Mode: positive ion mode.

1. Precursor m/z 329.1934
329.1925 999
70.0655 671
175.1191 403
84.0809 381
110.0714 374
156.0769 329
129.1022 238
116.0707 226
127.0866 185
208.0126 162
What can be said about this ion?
Ion C13H25N6O4+, likely [M+H]+ of C13H24N6O4; structure open. Likely class: Polypeptides. (p = 0.93). Eluted at 0.3 min.
Structure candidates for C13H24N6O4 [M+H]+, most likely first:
- H-Gly-Pro-Arg-OH, NCC(=O)N1CCCC1C(=O)NC(CCCN=C(N)N)C(=O)O: 23%
- something else: 77%
Peak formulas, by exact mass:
- m/z 329.1925 C13H25N6O4+ precursor
- m/z 175.1191 C6H15N4O2+
- m/z 156.0769 C6H10N3O2+
- m/z 127.0866 C6H11N2O+
- m/z 116.0707 C5H10NO2+
- m/z 110.0714 C5H8N3+
- m/z 84.0809 C5H10N+
- m/z 70.0655 C4H8N+

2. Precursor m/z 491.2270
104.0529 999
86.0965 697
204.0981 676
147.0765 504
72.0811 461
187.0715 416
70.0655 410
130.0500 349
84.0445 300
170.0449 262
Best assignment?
Ion C19H35N6O7S+, likely [M+H]+ of C19H34N6O7S; structure open. Likely class: Polypeptides. (p = 0.91). Eluted at 0.6 min.
Structure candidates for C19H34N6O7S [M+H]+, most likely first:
- CSCCC(NC(=O)CNC(=O)C(N)C(C)C)C(=O)NCC(=O)NC(CCC(N)=O)C(=O)O: 12%
- CSCCC(NC(=O)C(NC(=O)CN)C(C)C)C(=O)NCC(=O)NC(CCC(N)=O)C(=O)O (in silico): 7%
- something else: 81%
Peak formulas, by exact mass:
- m/z 204.0981 C7H14N3O4+
- m/z 187.0715 C7H11N2O4+
- m/z 170.0449 C7H8NO4+
- m/z 147.0765 C5H11N2O3+
- m/z 130.0500 C5H8NO3+
- m/z 104.0529 C4H10NS+
- m/z 86.0965 C5H12N+
- m/z 84.0445 C4H6NO+
- m/z 72.0811 C4H10N+
- m/z 70.0655 C4H8N+

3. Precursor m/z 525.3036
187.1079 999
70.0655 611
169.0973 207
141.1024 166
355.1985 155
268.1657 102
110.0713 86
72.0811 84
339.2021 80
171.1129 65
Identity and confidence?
Ion C24H41N6O7+, likely [M+H]+ of C24H40N6O7; structure open. (p = 0.99). Eluted at 0.6 min.
Peak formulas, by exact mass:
- m/z 355.1985 C16H27N4O5+
- m/z 339.2021 C16H27N4O4+
- m/z 268.1657 C13H22N3O3+
- m/z 187.1079 C8H15N2O3+
- m/z 171.1129 C8H15N2O2+
- m/z 169.0973 C8H13N2O2+
- m/z 141.1024 C7H13N2O+
- m/z 110.0713 C5H8N3+
- m/z 72.0811 C4H10N+
- m/z 70.0655 C4H8N+

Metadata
Sample origin: Mus musculus
Acquired on: Q Exactive
Preparation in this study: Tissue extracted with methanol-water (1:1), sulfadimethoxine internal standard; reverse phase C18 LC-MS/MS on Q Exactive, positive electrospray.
Run details: method: reverse phase C18, positive ESI, Q Exactive; material: stomach; extract: methanol-water (1:1)
Project: ABX 3D Mouse Plates 1-16
Repository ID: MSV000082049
